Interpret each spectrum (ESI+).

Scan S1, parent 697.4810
> ion 599.5056: 100 "C39H67O4+"
> ion 600.5087: 46
> ion 337.2759: 21
> ion 263.2378: 15 "C18H31O+"
> ion 601.5148: 8
> ion 338.2787: 7
> ion 109.1025: 7
> ion 245.2261: 6 "C18H29+"
> ion 107.0859: 5 "C8H11+"
> ion 147.1167: 5 "C11H15+"
> ion 598.4988: 5
> ion 137.1319: 5 "C10H17+"
> ion 123.1205: 4
> ion 561.4883: 4 "C36H65O4+"
> ion 597.4897: 4 "C39H65O4+"
> ion 97.1027: 4
Best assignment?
C39H70O8P+; most likely C39H69O8P as [M+H]+. No structure assigned. Likely class: Glycerophospholipids. (p = 0.96). Retention time: 544 s.

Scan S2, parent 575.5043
> ion 575.5054: 100 "C37H67O4+ precursor"
> ion 95.0862: 18 "C7H11+"
> ion 109.1021: 15 "C8H13+"
> ion 239.2384: 13
> ion 123.1171: 13 "C9H15+"
> ion 263.2366: 11 "C18H31O+"
> ion 137.1331: 7 "C10H17+"
> ion 107.0849: 7 "C8H11+"
> ion 85.1018: 5 "C6H13+"
> ion 121.1015: 5 "C9H13+"
> ion 81.0695: 5 "C6H9+"
> ion 147.1174: 4 "C11H15+"
> ion 93.0718: 4
> ion 97.1005: 4 "C7H13+"
> ion 149.1279: 4
> ion 240.2454: 4
> ion 119.0873: 3
> ion 135.1158: 3
> ion 91.0530: 3
> ion 161.1294: 3
> ion 151.1460: 3
> ion 264.2446: 3
What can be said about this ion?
C37H67O4+; most likely C37H68O5 as [M+H-H2O]+. No structure assigned. Likely class: Glycerolipids. (p = 0.91). Retention time: 551 s.

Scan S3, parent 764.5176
> ion 764.5206: 100 "C41H76NNaO8P+ precursor"
> ion 164.0077: 91 "C2H8NNaO4P+"
> ion 623.5044: 73
> ion 721.4782: 62 "C39H71NaO8P+"
> ion 601.5190: 56
> ion 624.5057: 40
> ion 120.9661: 37
> ion 722.4833: 31
> ion 602.5240: 22
> ion 184.0730: 15
> ion 575.5029: 9
> ion 439.2224: 9 "C21H37NaO6P+"
> ion 457.2269: 9
> ion 441.2336: 8
> ion 624.4626: 7
> ion 641.5127: 7
> ion 761.4929: 7
> ion 625.4982: 7 "C37H70O5P+"
> ion 265.2548: 7
> ion 307.2654: 6
> ion 723.4936: 5 "C39H73NaO8P+"
> ion 576.5042: 5
Which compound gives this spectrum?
The ion is C41H76NNaO8P+. Likely class: Glycerophospholipids. (p = 0.98). Retention time: 559 s.

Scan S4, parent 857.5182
> ion 283.0193: 100 "C6H13NaO9P+"
> ion 601.5209: 40 "C39H69O4+"
> ion 857.5161: 28 "C43H79NaO13P+ precursor"
> ion 575.5061: 19 "C37H67O4+"
> ion 576.5085: 12
> ion 602.5257: 10
> ion 284.0226: 8
> ion 577.5105: 6
> ion 597.4875: 5
Best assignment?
C43H79NaO13P+; most likely C43H79O13P as [M+Na]+. No structure assigned. Likely class: Glycerophospholipids. (p = 0.99). Retention time: 584 s.

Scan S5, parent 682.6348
> ion 664.6254: 100 "C42H82NO4+"
> ion 280.2638: 78 "C18H34NO+"
> ion 262.2538: 59 "C18H32N+"
> ion 298.2747: 48 "C18H36NO2+"
> ion 665.6277: 39
> ion 646.6130: 26 "C42H80NO3+"
> ion 682.6343: 16 "C42H84NO5+ precursor"
> ion 245.2274: 14 "C18H29+"
> ion 647.6219: 13
> ion 666.6285: 13
> ion 384.3818: 12
> ion 263.2401: 12
> ion 281.2679: 12
> ion 299.2786: 12
> ion 316.2859: 10 "C18H38NO3+"
> ion 250.2522: 5 "C17H32N+"
> ion 628.6059: 5 "C42H78NO2+"
> ion 119.0854: 5 "C9H11+"
> ion 121.1009: 4 "C9H13+"
What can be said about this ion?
C42H84NO5+; most likely C42H83NO5 as [M+H]+. No structure assigned. Likely class: Sphingolipids. (p = 0.99). Retention time: 601 s.

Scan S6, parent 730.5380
> ion 589.5215: 100 "C38H69O4+"
> ion 590.5272: 38
> ion 575.5070: 12
> ion 184.0710: 9
> ion 591.5280: 9
> ion 576.5025: 9
> ion 251.2401: 6
> ion 727.4623: 6
> ion 121.1022: 5 "C9H13+"
> ion 307.2607: 5
> ion 728.4737: 5
> ion 95.0865: 5 "C7H11+"
Which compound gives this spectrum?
The ion is C40H77NO8P+. Likely class: Glycerophospholipids. (p = 0.99). Retention time: 605 s.

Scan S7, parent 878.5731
> ion 601.5186: 100 "C39H69O4+"
> ion 283.0188: 66
> ion 602.5217: 43
> ion 603.5248: 9
> ion 575.5060: 6 "C37H67O4+"
> ion 623.5054: 6
> ion 265.2534: 5 "C18H33O+"
> ion 339.2938: 4
> ion 263.2366: 4 "C18H31O+"
Which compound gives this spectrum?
The ion is C45H85NO13P+. Likely class: Glycerophospholipids. (p = 0.92). Retention time: 605 s.

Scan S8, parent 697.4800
> ion 599.5034: 100 "C39H67O4+"
> ion 600.5073: 41
> ion 337.2725: 17
> ion 263.2371: 15 "C18H31O+"
> ion 601.5125: 10
> ion 109.1013: 7 "C8H13+"
> ion 95.0867: 6
> ion 155.0108: 6 "C3H8O5P+"
> ion 123.1165: 6 "C9H15+"
> ion 137.1332: 6 "C10H17+"
> ion 264.2423: 5
> ion 245.2224: 5
> ion 81.0697: 5 "C6H9+"
> ion 338.2793: 4
What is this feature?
C39H70O8P+; most likely C39H69O8P as [M+H]+. No structure assigned. Likely class: Glycerophospholipids. (p = 0.97). Retention time: 606 s.

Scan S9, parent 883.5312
> ion 283.0193: 100 "C6H13NaO9P+"
> ion 883.5309: 33 "C45H81NaO13P+ precursor"
> ion 601.5192: 19
> ion 602.5227: 14
> ion 284.0222: 8
> ion 623.5016: 7
> ion 603.5272: 5
Which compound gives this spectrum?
C45H81NaO13P+; most likely C45H81O13P as [M+Na]+. No structure assigned. Likely class: Glycerophospholipids. (p = 0.93). Retention time: 609 s.

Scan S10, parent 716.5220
> ion 575.5045: 100 "C37H67O4+"
> ion 599.5032: 63
> ion 576.5071: 60
> ion 621.4840: 32 "C34H70O7P+"
> ion 600.5081: 26
> ion 263.2365: 17 "C18H31O+"
> ion 120.9664: 12
> ion 577.5153: 9
> ion 622.4850: 8
> ion 337.2729: 7 "C21H37O3+"
> ion 109.1010: 6 "C8H13+"
> ion 601.5108: 6
> ion 239.2354: 6
> ion 184.0713: 6
> ion 121.1005: 5 "C9H13+"
> ion 264.2421: 5
> ion 306.2796: 5 "C20H36NO+"
> ion 95.0854: 4 "C7H11+"
> ion 245.2272: 4 "C18H29+"
What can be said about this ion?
The ion is C39H75NO8P+. Likely class: Glycerophospholipids. (p = 0.99). Retention time: 610 s.

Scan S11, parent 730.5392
> ion 184.0742: 100 "C5H15NO4P+"
> ion 589.5204: 68 "C38H69O4+"
> ion 590.5236: 25
> ion 591.5226: 7
> ion 185.0779: 5
Annotation?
The ion is C40H77NO8P+. Likely class: Glycerophospholipids. (p = 0.99). Retention time: 625 s.

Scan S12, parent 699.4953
> ion 601.5188: 100 "C39H69O4+"
> ion 602.5226: 46
> ion 599.5049: 21 "C39H67O4+"
> ion 263.2367: 13 "C18H31O+"
> ion 337.2747: 13 "C21H37O3+"
> ion 339.2881: 10
> ion 155.0110: 9 "C3H8O5P+"
> ion 600.5055: 9
> ion 265.2534: 9 "C18H33O+"
> ion 603.5261: 9
> ion 95.0854: 7 "C7H11+"
> ion 121.1022: 6 "C9H13+"
> ion 109.1002: 5
> ion 149.1320: 5 "C11H17+"
> ion 245.2277: 4
> ion 81.0711: 4
Annotation?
[M+H]+ of PA 36:3, C39H71O8P. (p = 0.96). Retention time: 644 s.

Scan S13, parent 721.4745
> ion 577.5198: 100 "C37H69O4+"
> ion 578.5209: 50
> ion 623.5002: 38 "C39H68NaO4+"
> ion 601.5176: 36 "C37H70NaO4+"
> ion 721.4760: 20
> ion 624.5035: 15
> ion 602.5226: 15
> ion 265.2524: 13 "C18H33O+"
> ion 579.5217: 13
> ion 120.9664: 8
> ion 313.2755: 6
> ion 239.2368: 5 "C16H31O+"
> ion 339.2895: 5 "C21H39O3+"
> ion 308.2944: 5
> ion 621.4856: 4
> ion 625.5063: 4
> ion 135.1176: 4 "C10H15+"
Best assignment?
C39H71NaO8P+; most likely C39H71O8P as [M+Na]+. No structure assigned. Likely class: Glycerophospholipids. (p = 0.93). Retention time: 695 s.

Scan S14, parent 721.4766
> ion 577.5191: 100
> ion 601.5187: 94 "C37H70NaO4+"
> ion 623.4999: 80 "C39H68NaO4+"
> ion 721.4799: 63 "C39H71NaO8P+ precursor"
> ion 578.5239: 47
> ion 602.5201: 35
> ion 624.5075: 35 "C39H69NaO4+•"
> ion 120.9651: 29
> ion 603.5254: 16
> ion 263.2322: 12
> ion 579.5197: 12
> ion 621.4854: 9
> ion 625.5092: 8
> ion 81.0703: 8 "C6H9+"
> ion 109.1025: 8
> ion 719.4625: 8
> ion 308.2910: 8
> ion 339.2936: 7
> ion 121.1016: 7 "C9H13+"
> ion 441.2439: 7
> ion 111.1168: 7 "C8H15+"
> ion 265.2522: 7 "C18H33O+"
What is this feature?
C39H71NaO8P+; most likely C39H71O8P as [M+Na]+. No structure assigned. Likely class: Glycerophospholipids. (p = 0.94). Retention time: 726 s.

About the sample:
Source given for the study: food metagenome
Instrument: maXis
Sample metadata: material: Hartweizen griess; method: dilution 5x
Data set: GFOP - subsets - Qemistree
